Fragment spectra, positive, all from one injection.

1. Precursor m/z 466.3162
strong (>30%): 76.039 [C2H6NO2+] 337.252 [C24H33O+ loss of C2H11NO5] 412.284 [C26H38NO3+ loss of 3 H2O] 430.295 [C26H40NO4+ loss of 2 H2O]
medium (5-30%): 81.070 [C6H9+] 95.085 [C7H11+] 105.070 [C8H9+] 157.101 [C12H13+] 159.117 [C12H15+] 199.148 [C15H19+] 209.132 [C16H17+] 213.163 [C16H21+] 227.143 [C16H19O+] 319.242 [C24H31+ loss of C2H13NO6]
Result: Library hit: glycocholic acid; C26H43NO6; [M+H]+; CC(CCC(=O)NCC(=O)O)C1CCC2C3C(O)CC4CC(O)CCC4(C)C3CC(O)C12C. RT 5.7 min.

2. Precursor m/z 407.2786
strong (>30%): 159.117 [C12H15+] 255.210 [C19H27+ loss of C5H12O5] 353.247 [C24H33O2+ loss of 3 H2O] 371.257 [C24H35O3+ loss of 2 H2O] 389.268 [C24H37O4+ loss of H2O]
medium (5-30%): 93.070 [C7H9+] 95.085 [C7H11+] 105.070 [C8H9+] 107.086 [C8H11+] 119.086 [C9H11+] 145.101 [C11H13+] 157.101 [C12H13+] 213.164 [C16H21+ loss of C8H18O5] 253.196
Result: Composition C24H39O5+; not identified further. Estimated probability 1.00. RT 5.7 min.

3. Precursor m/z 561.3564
strong (>30%): 126.022 [C2H8NO3S+] 337.251 [C16H37N2O3S+] 462.267 [C26H40NO4S+ loss of C2H13NO3] 480.278 [C26H42NO5S+ loss of C2H11NO2]
medium (5-30%): 81.070 [C6H9+] 119.085 [C9H11+] 145.101 [C11H13+] 159.117 [C12H15+] 208.065 209.133 [C16H17+] 227.143 [C16H19O+] 319.241 [C16H35N2O2S+] 498.288 [C26H44NO6S+ loss of C2H9NO] 561.356 [C28H53N2O7S+ precursor]
Result: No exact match. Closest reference: Taurocholic acid, CC(CCC(=O)NCCS(=O)(=O)O)C1CCC2C3C(O)CC4CC(O)CCC4(C)C3CC(O)C12C ([M+NH4]+ 533.3255), shifted by +28.0313 (+C2H4). 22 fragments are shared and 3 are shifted. So [M+NH4]+ of C28H49NO7S. Treat the relationship as a lead only. RT 5.7 min.

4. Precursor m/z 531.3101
strong (>30%): 126.022 [C2H8NO3S+] 255.210 [C19H27+] 459.275 460.249 [C23H40O7S+•] 478.261 [C26H40NO5S+ loss of 2 H2O + NH3] 496.272 [C26H42NO6S+ loss of H2O + NH3]
medium (5-30%): 93.070 [C7H9+] 105.070 [C8H9+] 107.085 [C8H11+] 119.085 [C9H11+] 145.101 [C11H13+] 173.132 [C13H17+] 253.194 [C19H25+] 458.272
Result: C26H47N2O7S+; most likely C26H43NO7S as [M+NH4]+. No structure assigned. Estimated probability 0.98. RT 5.7 min.

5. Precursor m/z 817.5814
strong (>30%): 355.263 [C24H35O2+] 373.273 [C24H37O3+]
medium (5-30%): 81.070 [C6H9+] 93.070 [C7H9+] 95.085 [C7H11+] 105.070 [C8H9+] 107.085 [C8H11+] 119.085 [C9H11+] 133.101 [C10H13+] 135.117 [C10H15+] 147.117 [C11H15+] 159.117 [C12H15+] 161.132 [C12H17+] 337.252 [C24H33O+]
Result: Composition C48H81O10+; not identified further. Estimated probability 1.00. RT 5.7 min.
Chance of each structure for C24H40O5 [2M+H]+: Muricholic acid, CC(CCC(=O)O)C1CCC2C3C(O)C(O)C4CC(O)CCC4(C)C3CCC12C 0.30; something else 0.70

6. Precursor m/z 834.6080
strong (>30%): 355.263 [C24H35O2+] 373.273 [C24H37O3+]
medium (5-30%): 81.070 [C6H9+] 105.070 [C8H9+] 107.085 [C8H11+] 109.101 [C8H13+] 119.085 [C9H11+] 135.117 [C10H15+] 147.117 [C11H15+] 159.117 [C12H15+] 161.132 [C12H17+] 173.132 [C13H17+] 337.252 [C24H33O+] 391.284 [C24H39O4+]
Result: Composition C48H84NO10+; not identified further. Another ion of the same compound would help confirm this. Estimated probability 0.90. RT 5.7 min.

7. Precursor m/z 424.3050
strong (>30%): 353.247 [C24H33O2+ loss of H9NO3] 371.257 [C24H35O3+ loss of 2 H2O + NH3]
medium (5-30%): 55.055 [C4H7+] 95.086 [C7H11+] 105.070 [C8H9+] 107.086 [C8H11+] 143.086 [C11H11+] 145.102 [C11H13+] 159.118 [C12H15+] 183.118 211.148 [C16H19+] 253.196 335.237 [C24H31O+ loss of H11NO4] 389.269
Result: [M+NH4]+ of C24H38O5. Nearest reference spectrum 3-Dehydrocholic acid, CC(CCC(=O)O)C1CCC2C3C(O)CC4CC(=O)CCC4(C)C3CC(O)C12C; the fit is partial, so an isomer is as likely. RT 5.7 min.

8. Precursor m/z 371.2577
strong (>30%): 353.247 [C24H33O2+ loss of H2O] 371.257 [C24H35O3+ precursor]
medium (5-30%): 95.085 [C7H11+] 105.070 [C8H9+] 107.085 [C8H11+] 119.086 [C9H11+] 131.085 [C10H11+] 143.085 [C11H11+] 145.101 [C11H13+] 157.101 [C12H13+] 159.116 [C12H15+] 171.117 [C13H15+] 197.132 [C15H17+ loss of C9H18O3] 211.148 [C16H19+ loss of C8H16O3]
Result: Composition C24H35O3+; not identified further. May be an in-source fragment. Estimated probability 1.00. RT 5.8 min.

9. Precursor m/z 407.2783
strong (>30%): 353.247 [C24H33O2+ loss of 3 H2O] 371.257 [C24H35O3+ loss of 2 H2O]
medium (5-30%): 81.070 [C6H9+] 93.070 [C7H9+] 95.085 [C7H11+] 105.070 [C8H9+] 143.085 [C11H11+] 145.101 [C11H13+] 157.101 [C12H13+] 159.116 [C12H15+] 197.132 [C15H17+] 245.153 [C16H21O2+ loss of C8H18O3] 271.170 335.236 [C24H31O+ loss of H8O4]
Result: Composition C24H39O5+; not identified further. Estimated probability 1.00. RT 5.8 min.

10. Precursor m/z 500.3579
strong (>30%): 126.022 411.289 [C27H39O3+ loss of H11NO4] 429.299 [C27H41O4+ loss of H9NO3] 447.309 [C27H43O5+ loss of 2 H2O + NH3] 464.280
medium (5-30%): 81.070 [C6H9+] 93.070 [C7H9+] 107.085 [C8H11+] 119.086 [C9H11+] 147.117 [C11H15+] 159.117 [C12H15+] 201.164 [C15H21+] 253.194 [C19H25+] 281.226
Result: C27H50NO7+; most likely C27H46O7 as [M+NH4]+. No structure assigned. Estimated probability 0.97. RT 5.8 min.

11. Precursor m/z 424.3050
strong (>30%): 335.236 [C24H31O+ loss of H11NO4] 353.247 [C24H33O2+ loss of H9NO3] 371.257 [C24H35O3+ loss of 2 H2O + NH3] 389.268 [C24H37O4+ loss of H2O + NH3]
medium (5-30%): 95.085 [C7H11+] 143.085 [C11H11+] 145.101 [C11H13+] 157.101 [C12H13+] 209.132 [C16H17+] 235.148 245.153 253.158 271.169 317.226
Result: Composition C24H42NO5+; not identified further. Estimated probability 1.00. RT 5.8 min.

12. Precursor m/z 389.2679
strong (>30%): 243.137 [C16H19O2+ loss of C8H18O2] 335.236 [C24H31O+ loss of 3 H2O] 353.247 [C24H33O2+ loss of 2 H2O] 371.258 [C24H35O3+ loss of H2O]
medium (5-30%): 93.070 [C7H9+] 95.086 [C7H11+] 105.070 [C8H9+] 107.086 [C8H11+] 143.086 [C11H11+] 145.101 [C11H13+] 157.101 [C12H13+] 197.133 [C15H17+ loss of C9H20O4] 307.241 [C23H31+ loss of CH6O4] 389.268 [C24H37O4+ precursor]
Result: Composition C24H37O4+; not identified further. Estimated probability 1.00. RT 5.8 min.

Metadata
Organism or sample type: Mus musculus
Mass spectrometer: Q Exactive
Preparation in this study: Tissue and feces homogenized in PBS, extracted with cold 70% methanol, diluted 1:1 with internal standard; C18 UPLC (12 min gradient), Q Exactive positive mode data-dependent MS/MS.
Material: gallbladder
Genotype: Baat knockout
Extract: 70% methanol
Dataset: BAAT knockout mouse metabolome
Accession: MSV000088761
